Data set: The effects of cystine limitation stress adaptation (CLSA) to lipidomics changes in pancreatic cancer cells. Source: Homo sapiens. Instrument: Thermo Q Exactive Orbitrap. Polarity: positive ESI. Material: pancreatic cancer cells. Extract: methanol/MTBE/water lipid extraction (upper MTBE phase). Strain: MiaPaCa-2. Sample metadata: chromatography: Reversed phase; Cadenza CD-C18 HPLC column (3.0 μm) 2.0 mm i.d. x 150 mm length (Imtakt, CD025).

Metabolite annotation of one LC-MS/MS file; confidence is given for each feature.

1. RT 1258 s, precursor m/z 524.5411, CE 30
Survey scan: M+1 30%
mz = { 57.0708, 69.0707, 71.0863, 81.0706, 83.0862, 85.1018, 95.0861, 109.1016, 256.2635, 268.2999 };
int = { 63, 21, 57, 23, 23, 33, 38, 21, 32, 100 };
C34H70NO2+; most likely C34H69NO2 as [M+H]+. No structure assigned.
Peak assignments: 57.0708 = C4H9+; 69.0707 = C5H9+; 71.0863 = C5H11+; 81.0706 = C6H9+; 83.0862 = C6H11+; 85.1018 = C6H13+; 95.0861 = C7H11+; 109.1016 = C8H13+; 256.2635 = C16H34NO+; 268.2999 = C18H38N+
Structure candidates for C34H69NO2 [M+H]+, most likely first: N-[(2S,3R)-3-hydroxyoctadecan-2-yl]hexadecanamide, CCCCCCCCCCCCCCCC(=O)NC(C)C(O)CCCCCCCCCCCCCCC (47%); none of these (53%)

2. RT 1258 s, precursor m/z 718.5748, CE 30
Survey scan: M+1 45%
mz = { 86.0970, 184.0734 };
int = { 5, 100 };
C40H81NO7P+; most likely C40H80NO7P as [M+H]+. No structure assigned.
Peak assignments: 86.0970 = C5H12N+; 184.0734 = C5H15NO4P+

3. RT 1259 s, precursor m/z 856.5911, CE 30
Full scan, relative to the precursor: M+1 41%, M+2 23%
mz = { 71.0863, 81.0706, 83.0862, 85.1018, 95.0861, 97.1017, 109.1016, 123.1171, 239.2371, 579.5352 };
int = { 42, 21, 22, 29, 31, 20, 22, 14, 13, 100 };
Level 3: PI 34:0 | C43H83O13P | [M+NH4]+. Only the total of carbons and double bonds is known.
Peak assignments: 71.0863 = C5H11+; 81.0706 = C6H9+; 83.0862 = C6H11+; 85.1018 = C6H13+; 95.0861 = C7H11+; 97.1017 = C7H13+; 109.1016 = C8H13+; 123.1171 = C9H15+; 239.2371 = C16H31O+; 579.5352 = C37H71O4+

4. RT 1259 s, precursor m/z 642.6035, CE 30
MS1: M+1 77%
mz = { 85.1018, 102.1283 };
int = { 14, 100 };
Composition C39H80NO5+; not identified further. Class: Glycerolipids.
Peak assignments: 85.1018 = C6H13+

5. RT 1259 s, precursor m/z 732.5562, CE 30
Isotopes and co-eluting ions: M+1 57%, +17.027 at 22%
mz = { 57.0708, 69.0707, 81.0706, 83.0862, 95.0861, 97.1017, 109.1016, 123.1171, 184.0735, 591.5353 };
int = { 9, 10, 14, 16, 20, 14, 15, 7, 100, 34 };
Composition C40H79NO8P+; not identified further. Class: Glycerophospholipids.
Peak assignments: 57.0708 = C4H9+; 69.0707 = C5H9+; 81.0706 = C6H9+; 83.0862 = C6H11+; 95.0861 = C7H11+; 97.1017 = C7H13+; 109.1016 = C8H13+; 123.1171 = C9H15+; 184.0735 = C5H15NO4P+; 591.5353 = C38H71O4+

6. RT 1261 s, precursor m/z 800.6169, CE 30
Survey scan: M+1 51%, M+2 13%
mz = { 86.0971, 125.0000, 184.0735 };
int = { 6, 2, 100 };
C45H87NO8P+; most likely C45H86NO8P as [M+H]+. No structure assigned. Class: Glycerophospholipids.
Peak assignments: 86.0971 = C5H12N+; 184.0735 = C5H15NO4P+

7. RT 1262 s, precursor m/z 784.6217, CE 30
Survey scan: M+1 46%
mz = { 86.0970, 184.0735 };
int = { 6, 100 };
Composition C45H87NO7P+; not identified further. Class: Glycerophospholipids.
Peak assignments: 86.0970 = C5H12N+; 184.0735 = C5H15NO4P+

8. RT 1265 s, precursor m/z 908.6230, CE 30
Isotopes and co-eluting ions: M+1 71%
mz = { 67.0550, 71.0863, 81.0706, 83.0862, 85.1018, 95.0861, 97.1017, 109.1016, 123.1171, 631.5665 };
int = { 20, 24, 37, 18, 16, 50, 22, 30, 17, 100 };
Level 3: PI 38:2 | C47H87O13P | [M+NH4]+. Only the total of carbons and double bonds is known.
Peak assignments: 67.0550 = C5H7+; 71.0863 = C5H11+; 81.0706 = C6H9+; 83.0862 = C6H11+; 85.1018 = C6H13+; 95.0861 = C7H11+; 97.1017 = C7H13+; 109.1016 = C8H13+; 123.1171 = C9H15+; 631.5665 = C41H75O4+

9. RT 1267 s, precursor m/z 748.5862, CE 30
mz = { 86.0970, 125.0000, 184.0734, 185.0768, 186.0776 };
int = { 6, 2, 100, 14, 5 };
C41H83NO8P+; most likely C41H82NO8P as [M+H]+. No structure assigned. Class: Glycerophospholipids.
Peak assignments: 86.0970 = C5H12N+; 184.0734 = C5H15NO4P+

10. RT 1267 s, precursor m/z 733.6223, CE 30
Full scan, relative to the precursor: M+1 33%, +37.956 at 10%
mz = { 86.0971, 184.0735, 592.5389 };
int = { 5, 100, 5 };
sphingomyelin; SM 36:0;O2; C41H85N2O6P; [M+H]+.
Peak assignments: 86.0971 = C5H12N+; 184.0735 = C5H15NO4P+

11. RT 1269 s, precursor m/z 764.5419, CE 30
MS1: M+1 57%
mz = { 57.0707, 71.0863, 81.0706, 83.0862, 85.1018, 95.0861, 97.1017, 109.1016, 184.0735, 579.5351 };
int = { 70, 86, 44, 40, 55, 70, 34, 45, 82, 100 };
PS 34:0, C40H78NO10P, [M+H]+; phosphatidylserine by its class-specific fragments. Sum composition; the individual chains are not resolved.
Peak assignments: 57.0707 = C4H9+; 71.0863 = C5H11+; 81.0706 = C6H9+; 83.0862 = C6H11+; 85.1018 = C6H13+; 95.0861 = C7H11+; 97.1017 = C7H13+; 109.1016 = C8H13+; 579.5351 = C37H71O4+

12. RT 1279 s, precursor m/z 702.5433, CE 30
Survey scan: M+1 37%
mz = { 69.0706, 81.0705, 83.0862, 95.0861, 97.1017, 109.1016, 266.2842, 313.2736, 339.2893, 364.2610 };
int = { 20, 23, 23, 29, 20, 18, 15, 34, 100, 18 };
Composition C39H77NO7P+; not identified further. Class: Glycerophospholipids.
Peak assignments: 69.0706 = C5H9+; 81.0705 = C6H9+; 83.0862 = C6H11+; 95.0861 = C7H11+; 97.1017 = C7H13+; 109.1016 = C8H13+; 266.2842 = C18H36N+; 313.2736 = C19H37O3+; 339.2893 = C21H39O3+; 364.2610 = C18H39NO4P+

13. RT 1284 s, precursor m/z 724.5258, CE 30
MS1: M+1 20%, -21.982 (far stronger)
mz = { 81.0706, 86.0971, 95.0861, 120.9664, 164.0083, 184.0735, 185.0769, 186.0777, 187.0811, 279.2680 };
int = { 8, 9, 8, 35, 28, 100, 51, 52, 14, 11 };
Composition C39H76NNaO7P+; not identified further.
Peak assignments: 81.0706 = C6H9+; 86.0971 = C5H12N+; 95.0861 = C7H11+; 164.0083 = C2H8NNaO4P+; 279.2680 = C19H35O+

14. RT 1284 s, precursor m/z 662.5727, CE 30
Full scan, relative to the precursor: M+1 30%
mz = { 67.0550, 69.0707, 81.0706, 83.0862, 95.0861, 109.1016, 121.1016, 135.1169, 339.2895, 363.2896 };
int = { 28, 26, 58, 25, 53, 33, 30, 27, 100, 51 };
Lipid: DG 18:1_20:3 (C41H72O5, [M+NH4]+). Double-bond positions are not determined.
Peak assignments: 67.0550 = C5H7+; 69.0707 = C5H9+; 81.0706 = C6H9+; 83.0862 = C6H11+; 95.0861 = C7H11+; 109.1016 = C8H13+; 121.1016 = C9H13+; 135.1169 = C10H15+; 339.2895 = C21H39O3+; 363.2896 = C23H39O3+

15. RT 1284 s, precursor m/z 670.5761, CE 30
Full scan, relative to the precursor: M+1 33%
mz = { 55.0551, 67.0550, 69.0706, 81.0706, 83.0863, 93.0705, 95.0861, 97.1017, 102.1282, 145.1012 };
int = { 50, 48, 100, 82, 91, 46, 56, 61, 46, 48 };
Composition C43H76NO4+; not identified further. Class: Glycerolipids.
Peak assignments: 55.0551 = C4H7+; 67.0550 = C5H7+; 69.0706 = C5H9+; 81.0706 = C6H9+; 83.0863 = C6H11+; 93.0705 = C7H9+; 95.0861 = C7H11+; 97.1017 = C7H13+; 145.1012 = C11H13+

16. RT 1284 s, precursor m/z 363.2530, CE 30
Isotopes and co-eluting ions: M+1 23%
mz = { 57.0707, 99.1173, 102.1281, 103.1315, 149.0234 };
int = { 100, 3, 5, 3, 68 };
Not annotated.

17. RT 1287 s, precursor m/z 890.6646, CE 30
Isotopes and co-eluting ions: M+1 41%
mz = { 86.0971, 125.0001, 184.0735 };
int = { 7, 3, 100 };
Lipid PC 44:6 (C52H92NO8P, [M+H]+); chains and positions are not fixed.
Peak assignments: 86.0971 = C5H12N+; 184.0735 = C5H15NO4P+

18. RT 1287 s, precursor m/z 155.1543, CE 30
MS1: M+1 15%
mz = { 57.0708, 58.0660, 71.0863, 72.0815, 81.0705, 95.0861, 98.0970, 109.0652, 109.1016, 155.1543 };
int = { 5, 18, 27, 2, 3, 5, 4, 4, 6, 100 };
Composition C9H19N2+; not identified further.
Peak assignments: 57.0708 = C4H9+; 58.0660 = C3H8N+; 71.0863 = C5H11+; 72.0815 = C4H10N+; 81.0705 = C6H9+; 95.0861 = C7H11+; 98.0970 = C6H12N+; 109.1016 = C8H13+; 155.1543 = C9H19N2+ (precursor)

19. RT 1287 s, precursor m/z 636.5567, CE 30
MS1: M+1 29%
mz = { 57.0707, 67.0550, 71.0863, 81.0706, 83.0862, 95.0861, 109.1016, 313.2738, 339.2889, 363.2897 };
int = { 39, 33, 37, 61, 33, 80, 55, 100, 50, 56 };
Composition C39H74NO5+; not identified further. Class: Glycerolipids.
Peak assignments: 57.0707 = C4H9+; 67.0550 = C5H7+; 71.0863 = C5H11+; 81.0706 = C6H9+; 83.0862 = C6H11+; 95.0861 = C7H11+; 109.1016 = C8H13+; 313.2738 = C19H37O3+; 339.2889 = C21H39O3+; 363.2897 = C23H39O3+

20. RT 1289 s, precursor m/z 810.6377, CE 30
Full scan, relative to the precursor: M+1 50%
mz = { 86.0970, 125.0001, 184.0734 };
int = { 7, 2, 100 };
Composition C47H89NO7P+; not identified further.
Peak assignments: 86.0970 = C5H12N+; 184.0734 = C5H15NO4P+
